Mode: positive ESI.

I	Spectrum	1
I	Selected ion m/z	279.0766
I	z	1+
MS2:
85.0287[6%] "C4H5O2+"; 205.0767[12%] "C14H9N2+"; 233.0716[5%] "C15H9N2O+"; 235.0876[5%] "C15H11N2O+"; 261.0667[100%] "C16H9N2O2+"; 262.0699[20%]; 279.0773[14%] "precursor"
$$$$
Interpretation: Ion formula C16H11N2O3+; adduct and structure open. Confidence 0.99. Eluted at 1069 s.

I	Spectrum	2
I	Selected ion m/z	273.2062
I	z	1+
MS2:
57.0336[26%] "C3H5O+"; 61.0285[16%] "C2H5O2+"; 69.0700[11%] "C5H9+"; 75.0445[6%] "C3H7O2+"; 81.0706[3%]; 83.0856[28%] "C6H11+"; 97.0648[3%]; 97.1017[10%] "C7H13+"
117.0549[100%] "C5H9O3+"; 118.0588[5%]
$$$$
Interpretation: Likely formula C15H28O4 ([M+H]+, ion C15H29O4+). Confidence 0.92. Eluted at 1072 s.
Structure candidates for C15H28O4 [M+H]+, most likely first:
(2-nonyl-1,3-dioxolan-4-yl)methyl acetate, CCCCCCCCCC1OCC(COC(C)=O)O1, p=0.43
not listed, p=0.57

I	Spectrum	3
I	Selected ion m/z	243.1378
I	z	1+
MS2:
71.0492[33%] "C4H7O+"; 85.0286[100%] "C4H5O2+"; 117.0701[24%] "C9H9+"; 129.0702[45%] "C10H9+"; 131.0861[14%] "C10H11+"; 141.0704[46%] "C11H9+"; 143.0858[21%] "C11H11+"; 155.0858[23%] "C12H11+"
157.1017[18%] "C12H13+"; 223.0509[14%]
$$$$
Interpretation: Ion formula C16H19O2+; adduct and structure open. Confidence 0.99. Eluted at 1057 s.

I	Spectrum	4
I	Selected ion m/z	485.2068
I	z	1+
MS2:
207.0559[38%] "C13H7N2O+"; 235.0508[77%]; 237.0663[56%] "C14H9N2O2+"; 321.1029[48%] "C22H13N2O+"; 377.1656[54%] "C26H21N2O+"; 410.1632[100%] "C26H22N2O3+•"; 411.1690[49%]; 449.1868[53%] "C29H25N2O3+"
467.1976[40%] "C29H27N2O4+"; 485.2080[83%] "precursor"
$$$$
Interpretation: Likely formula C29H28N2O5 ([M+H]+, ion C29H29N2O5+). Confidence 0.77. Eluted at 1050 s.

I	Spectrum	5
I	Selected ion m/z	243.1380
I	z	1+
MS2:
71.0492[33%] "C4H7O+"; 74.9312[22%]; 85.0286[100%] "C4H5O2+"; 117.0702[18%] "C9H9+"; 129.0700[33%] "C10H9+"; 141.0699[36%] "C11H9+"; 143.0856[23%] "C11H11+"; 155.0860[21%] "C12H11+"
181.1014[17%] "C14H13+"; 223.0506[40%]
$$$$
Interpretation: Ion formula C16H19O2+; adduct and structure open. Confidence 1.00. Eluted at 1055 s.

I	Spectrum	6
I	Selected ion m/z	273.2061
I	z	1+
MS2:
57.0334[26%] "C3H5O+"; 61.0283[22%] "C2H5O2+"; 69.0702[12%] "C5H9+"; 75.0441[10%] "C3H7O2+"; 83.0858[25%] "C6H11+"; 97.1013[12%] "C7H13+"; 99.0447[3%]; 117.0550[100%] "C5H9O3+"
118.0585[6%]
$$$$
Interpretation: Likely formula C15H28O4 ([M+H]+, ion C15H29O4+). Confidence 0.92. Eluted at 1073 s.
Structure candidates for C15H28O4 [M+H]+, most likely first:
(2-nonyl-1,3-dioxolan-4-yl)methyl acetate, CCCCCCCCCC1OCC(COC(C)=O)O1, p=0.43
not listed, p=0.57

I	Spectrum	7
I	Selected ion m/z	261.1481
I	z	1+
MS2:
71.0491[25%] "C4H7O+"; 85.0285[100%] "C4H5O2+"; 117.0702[18%] "C9H9+"; 129.0702[30%] "C10H9+"; 141.0703[42%] "C11H9+"; 143.0859[14%] "C11H11+"; 155.0859[24%] "C12H11+"; 157.1015[21%] "C12H13+"
183.1173[18%] "C14H15+"; 197.1329[17%] "C15H17+"
$$$$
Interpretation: Ion formula C16H21O3+; adduct and structure open. Confidence 1.00. Eluted at 1063 s.

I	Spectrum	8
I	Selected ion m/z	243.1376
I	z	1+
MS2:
71.0492[28%] "C4H7O+"; 85.0286[100%] "C4H5O2+"; 117.0703[23%] "C9H9+"; 129.0702[44%] "C10H9+"; 131.0859[15%] "C10H11+"; 141.0703[49%] "C11H9+"; 143.0860[23%] "C11H11+"; 155.0860[24%] "C12H11+"
157.1019[18%] "C12H13+"; 183.1173[14%] "C14H15+"
$$$$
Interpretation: Ion formula C16H19O2+; adduct and structure open. Confidence 0.99. Eluted at 1058 s.

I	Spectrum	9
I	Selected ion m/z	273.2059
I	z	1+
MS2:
57.0335[27%] "C3H5O+"; 61.0284[18%] "C2H5O2+"; 69.0699[9%] "C5H9+"; 75.0442[7%] "C3H7O2+"; 83.0858[26%] "C6H11+"; 97.1014[12%] "C7H13+"; 117.0549[100%] "C5H9O3+"; 118.0586[5%]
$$$$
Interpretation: Likely formula C15H28O4 ([M+H]+, ion C15H29O4+). Confidence 0.93. Eluted at 1076 s.
Structure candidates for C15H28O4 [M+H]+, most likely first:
(2-nonyl-1,3-dioxolan-4-yl)methyl acetate, CCCCCCCCCC1OCC(COC(C)=O)O1, p=0.43
not listed, p=0.57

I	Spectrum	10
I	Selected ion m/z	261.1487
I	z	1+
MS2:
71.0492[25%] "C4H7O+"; 85.0286[100%] "C4H5O2+"; 117.0702[18%] "C9H9+"; 129.0702[31%] "C10H9+"; 141.0703[41%] "C11H9+"; 143.0860[14%] "C11H11+"; 155.0860[23%] "C12H11+"; 157.1016[21%] "C12H13+"
183.1173[16%] "C14H15+"; 197.1331[18%] "C15H17+"
$$$$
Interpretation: Ion formula C16H21O3+; adduct and structure open. Confidence 1.00. Eluted at 1065 s.

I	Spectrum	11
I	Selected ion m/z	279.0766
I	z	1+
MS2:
205.0767[12%] "C14H9N2+"; 233.0718[6%] "C15H9N2O+"; 235.0870[4%] "C15H11N2O+"; 261.0665[100%] "C16H9N2O2+"; 262.0696[19%]; 279.0771[14%] "precursor"
$$$$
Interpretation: Ion formula C16H11N2O3+; adduct and structure open. Confidence 0.99. Eluted at 1070 s.

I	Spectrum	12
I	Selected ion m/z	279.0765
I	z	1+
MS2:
205.0766[12%] "C14H9N2+"; 233.0714[6%] "C15H9N2O+"; 235.0870[4%] "C15H11N2O+"; 261.0665[100%] "C16H9N2O2+"; 262.0698[18%]; 279.0770[13%] "precursor"
$$$$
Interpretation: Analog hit: Indirubin-3'-monoxime | O=Nc1c(-c2c(O)[nH]c3ccccc23)[nH]c2ccccc12 | [M+H]+ | delta +0.9840 | +O -HN. So [M+H]+ of C16H10N2O3. Suggests NH replaced by O (such as amide to acid). Treat the relationship as a lead only. Eluted at 1072 s.

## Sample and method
Sample origin: Pseudomonas aurantiaca
Mass spectrometer: maXis
Preparation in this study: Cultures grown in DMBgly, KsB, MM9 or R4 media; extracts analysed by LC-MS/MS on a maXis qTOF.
Medium: KsB
Strain: PB-St2
Data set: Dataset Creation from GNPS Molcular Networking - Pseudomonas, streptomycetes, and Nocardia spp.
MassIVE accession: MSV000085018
